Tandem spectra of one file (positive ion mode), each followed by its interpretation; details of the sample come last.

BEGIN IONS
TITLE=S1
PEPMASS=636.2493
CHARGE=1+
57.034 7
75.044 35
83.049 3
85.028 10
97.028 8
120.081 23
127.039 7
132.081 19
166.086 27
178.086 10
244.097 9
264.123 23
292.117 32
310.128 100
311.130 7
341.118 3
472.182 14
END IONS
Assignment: Ion formula C27H42NO16+; adduct and structure open. Eluted at 1.0 min.
Peaks:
- 472.182 C21H30NO11+
- 310.128 C15H20NO6+
- 292.117 C15H18NO5+
- 264.123 C14H18NO4+
- 244.097 C14H14NO3+
- 178.086 C10H12NO2+
- 166.086 C9H12NO2+
- 132.081 C9H10N+
- 127.039 C6H7O3+
- 120.081 C8H10N+
- 97.028 C5H5O2+
- 85.028 C4H5O2+
- 75.044 C3H7O2+
- 57.034 C3H5O+

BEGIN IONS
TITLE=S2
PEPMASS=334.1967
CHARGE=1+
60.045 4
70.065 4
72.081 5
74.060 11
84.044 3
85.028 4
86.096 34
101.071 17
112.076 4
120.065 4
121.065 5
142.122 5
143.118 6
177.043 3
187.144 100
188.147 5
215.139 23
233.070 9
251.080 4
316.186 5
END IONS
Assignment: C14H28N3O6+; most likely C14H27N3O6 as [M+H]+. No structure assigned. Eluted at 0.6 min.
Peaks:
- 316.186 C14H26N3O5+ loss of H2O
- 215.139 C10H19N2O3+
- 187.144 C9H19N2O2+
- 143.118 C7H15N2O+
- 142.122 C8H16NO+
- 121.065 C8H9O+
- 101.071 C4H9N2O+
- 86.096 C5H12N+
- 74.060 C3H8NO+
- 72.081 C4H10N+
- 70.065 C4H8N+
- 60.045 C2H6NO+
Candidates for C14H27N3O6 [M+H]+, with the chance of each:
- Thr-Leu-Thr, CC(C)CC(NC(=O)C(N)C(C)O)C(=O)NC(C(=O)O)C(C)O (0.19)
- Thr-Ile-Thr, CCC(C)C(NC(=O)C(N)C(C)O)C(=O)NC(C(=O)O)C(C)O (0.11)
- other (0.70)

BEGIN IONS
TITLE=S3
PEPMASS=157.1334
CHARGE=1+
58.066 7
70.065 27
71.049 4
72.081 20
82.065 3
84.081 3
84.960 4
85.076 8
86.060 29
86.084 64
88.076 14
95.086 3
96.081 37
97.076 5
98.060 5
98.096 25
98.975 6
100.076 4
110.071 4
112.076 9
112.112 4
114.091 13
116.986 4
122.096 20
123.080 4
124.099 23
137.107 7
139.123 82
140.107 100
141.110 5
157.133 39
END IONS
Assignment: Ion formula C8H17N2O+; adduct and structure open. Eluted at 0.4 min.
Peaks:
- 157.133 C8H17N2O+ (precursor)
- 140.107 C8H14NO+ loss of NH3
- 139.123 C8H15N2+ loss of H2O
- 122.096 C8H12N+ loss of H2O + NH3
- 114.091 C6H12NO+ loss of C2H5N
- 112.112 C7H14N+ loss of CH3NO
- 112.076 C6H10NO+ loss of C2H7N
- 98.096 C6H12N+ loss of C2H5NO
- 98.060 C5H8NO+ loss of C3H9N
- 97.076 C5H9N2+ loss of C3H8O
- 96.081 C6H10N+ loss of C2H7NO
- 88.076 C4H10NO+ loss of C4H7N
- 86.060 C4H8NO+ loss of C4H9N
- 85.076 C4H9N2+ loss of C4H8O
- 72.081 C4H10N+ loss of C4H7NO
- 70.065 C4H8N+ loss of C4H9NO
- 58.066 C3H8N+ loss of C5H9NO

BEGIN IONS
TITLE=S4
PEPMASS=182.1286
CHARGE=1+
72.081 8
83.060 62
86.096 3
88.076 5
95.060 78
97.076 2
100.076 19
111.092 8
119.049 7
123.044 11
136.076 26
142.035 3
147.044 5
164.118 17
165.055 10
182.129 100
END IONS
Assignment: C9H16N3O+; most likely C9H15N3O as [M+H]+. No structure assigned. Eluted at 0.3 min.
Peaks:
- 182.129 C9H16N3O+ (precursor)
- 164.118 C9H14N3+ loss of H2O
- 136.076 C8H10NO+ loss of CH6N2
- 111.092 C6H11N2+ loss of C3H5NO
- 100.076 C5H10NO+ loss of C4H6N2
- 95.060 C5H7N2+ loss of C4H9NO
- 88.076 C4H10NO+ loss of C5H6N2
- 83.060 C4H7N2+ loss of C5H9NO
- 72.081 C4H10N+

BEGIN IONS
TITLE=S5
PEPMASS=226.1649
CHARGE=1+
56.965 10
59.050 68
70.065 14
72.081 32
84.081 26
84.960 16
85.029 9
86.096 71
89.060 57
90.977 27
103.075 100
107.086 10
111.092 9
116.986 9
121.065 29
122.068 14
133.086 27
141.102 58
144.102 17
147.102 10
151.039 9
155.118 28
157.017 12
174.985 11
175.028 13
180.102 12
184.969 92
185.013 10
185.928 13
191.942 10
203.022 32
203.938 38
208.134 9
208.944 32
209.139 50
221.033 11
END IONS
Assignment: Ion formula C9H24NO5+; adduct and structure open. Eluted at 1.1 min.
Peaks:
- 209.139 C9H21O5+ loss of NH3
- 147.102 C7H15O3+ loss of C2H9NO2
- 121.065 C8H9O+
- 107.086 C8H11+
- 103.075 C5H11O2+
- 89.060 C4H9O2+
- 85.029 C4H5O2+
- 59.050 C3H7O+

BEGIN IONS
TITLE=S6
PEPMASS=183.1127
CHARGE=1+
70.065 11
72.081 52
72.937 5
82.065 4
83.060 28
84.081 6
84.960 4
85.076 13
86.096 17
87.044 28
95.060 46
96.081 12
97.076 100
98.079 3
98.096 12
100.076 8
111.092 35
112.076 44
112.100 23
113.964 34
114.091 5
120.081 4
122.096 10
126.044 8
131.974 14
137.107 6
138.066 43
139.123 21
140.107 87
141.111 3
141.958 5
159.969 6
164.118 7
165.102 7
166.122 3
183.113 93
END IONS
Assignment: Ion formula C9H15N2O2+; adduct and structure open. Eluted at 0.5 min.
Peaks:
- 183.113 C9H15N2O2+ (precursor)
- 165.102 C9H13N2O+ loss of H2O
- 140.107 C8H14NO+ loss of HNCO
- 139.123 C8H15N2+ loss of CO2
- 137.107 C8H13N2+ loss of CH2O2
- 122.096 C8H12N+ loss of CH3NO2
- 120.081 C8H10N+ loss of CH5NO2
- 114.091 C6H12NO+ loss of C3H3NO
- 112.076 C6H10NO+ loss of C3H5NO
- 111.092 C6H11N2+ loss of C3H4O2
- 100.076 C5H10NO+ loss of C4H5NO
- 98.096 C6H12N+ loss of C3H3NO2
- 97.076 C5H9N2+ loss of C4H6O2
- 96.081 C6H10N+ loss of C3H5NO2
- 95.060 C5H7N2+ loss of C4H8O2
- 87.044 C4H7O2+ loss of C5H8N2
- 86.096 C5H12N+ loss of C4H3NO2
- 85.076 C4H9N2+ loss of C5H6O2
- 84.081 C5H10N+ loss of C4H5NO2
- 83.060 C4H7N2+
- 72.081 C4H10N+
- 70.065 C4H8N+

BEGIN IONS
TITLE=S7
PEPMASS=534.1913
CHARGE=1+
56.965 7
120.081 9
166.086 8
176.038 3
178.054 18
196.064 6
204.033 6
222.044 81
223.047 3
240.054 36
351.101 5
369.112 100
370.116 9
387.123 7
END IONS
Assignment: Not annotated. Eluted at 0.5 min.

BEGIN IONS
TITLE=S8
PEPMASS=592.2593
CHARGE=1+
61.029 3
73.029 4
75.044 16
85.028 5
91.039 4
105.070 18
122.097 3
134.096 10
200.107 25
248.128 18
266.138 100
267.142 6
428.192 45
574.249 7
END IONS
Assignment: Ion formula C26H42NO14+; adduct and structure open. Likely class: Organooxygen compounds. Eluted at 0.7 min.
Peaks:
- 574.249 C26H40NO13+ loss of H2O
- 428.192 C20H30NO9+
- 266.138 C14H20NO4+
- 248.128 C14H18NO3+
- 200.107 C13H14NO+
- 134.096 C9H12N+
- 105.070 C8H9+
- 85.028 C4H5O2+
- 75.044 C3H7O2+

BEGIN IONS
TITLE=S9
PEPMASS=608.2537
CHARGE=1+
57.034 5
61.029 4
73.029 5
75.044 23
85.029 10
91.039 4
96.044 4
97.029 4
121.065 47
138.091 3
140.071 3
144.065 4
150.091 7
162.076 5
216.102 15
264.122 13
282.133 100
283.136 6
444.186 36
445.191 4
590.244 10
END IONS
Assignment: Ion formula C26H42NO15+; adduct and structure open. Eluted at 0.4 min.
Peaks:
- 590.244 C26H40NO14+ loss of H2O
- 444.186 C20H30NO10+
- 282.133 C14H20NO5+
- 264.122 C14H18NO4+
- 216.102 C13H14NO2+
- 162.076 C6H12NO4+
- 150.091 C9H12NO+
- 121.065 C8H9O+
- 96.044 C5H6NO+
- 85.029 C4H5O2+
- 75.044 C3H7O2+
- 73.029 C3H5O2+
- 57.034 C3H5O+

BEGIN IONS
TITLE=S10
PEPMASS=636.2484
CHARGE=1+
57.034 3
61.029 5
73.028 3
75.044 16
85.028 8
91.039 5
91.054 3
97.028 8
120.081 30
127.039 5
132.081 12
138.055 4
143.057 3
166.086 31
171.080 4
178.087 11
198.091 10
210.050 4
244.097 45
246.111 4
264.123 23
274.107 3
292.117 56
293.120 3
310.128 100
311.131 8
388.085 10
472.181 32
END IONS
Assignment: C27H42NO16+; most likely C27H41NO16 as [M+H]+. No structure assigned. Eluted at 0.5 min.
Peaks:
- 472.181 C21H30NO11+
- 310.128 C15H20NO6+
- 292.117 C15H18NO5+
- 264.123 C14H18NO4+
- 246.111 C14H16NO3+
- 244.097 C14H14NO3+
- 198.091 C13H12NO+
- 178.087 C10H12NO2+
- 166.086 C9H12NO2+
- 132.081 C9H10N+
- 127.039 C6H7O3+
- 120.081 C8H10N+
- 97.028 C5H5O2+
- 91.039 C3H7O3+
- 85.028 C4H5O2+
- 75.044 C3H7O2+
- 61.029 C2H5O2+

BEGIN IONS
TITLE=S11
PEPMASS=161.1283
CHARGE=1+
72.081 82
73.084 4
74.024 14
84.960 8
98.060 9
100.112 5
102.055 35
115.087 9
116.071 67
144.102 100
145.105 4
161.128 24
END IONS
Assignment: Ion formula C7H17N2O2+; adduct and structure open. Eluted at 0.4 min.
Peaks:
- 161.128 C7H17N2O2+ (precursor)
- 144.102 C7H14NO2+ loss of NH3
- 116.071 C5H10NO2+ loss of C2H7N
- 115.087 C5H11N2O+ loss of C2H6O
- 102.055 C4H8NO2+ loss of C3H9N
- 100.112 C6H14N+ loss of CH3NO2
- 98.060 C5H8NO+ loss of C2H9NO
- 74.024 C2H4NO2+ loss of C5H13N
- 72.081 C4H10N+ loss of C3H7NO2

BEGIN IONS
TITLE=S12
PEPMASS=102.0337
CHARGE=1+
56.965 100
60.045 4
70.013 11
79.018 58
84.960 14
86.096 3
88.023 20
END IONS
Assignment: Not annotated. Eluted at 1.2 min.

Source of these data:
Sample origin: Homo sapiens
Instrument: Q Exactive
Study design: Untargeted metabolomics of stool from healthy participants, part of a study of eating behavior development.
Method: C18 RP-UHPLC, Q Exactive, positive mode
Clinical group: healthy
Extract: ethanol-water (9:1)
Material: stool
Project: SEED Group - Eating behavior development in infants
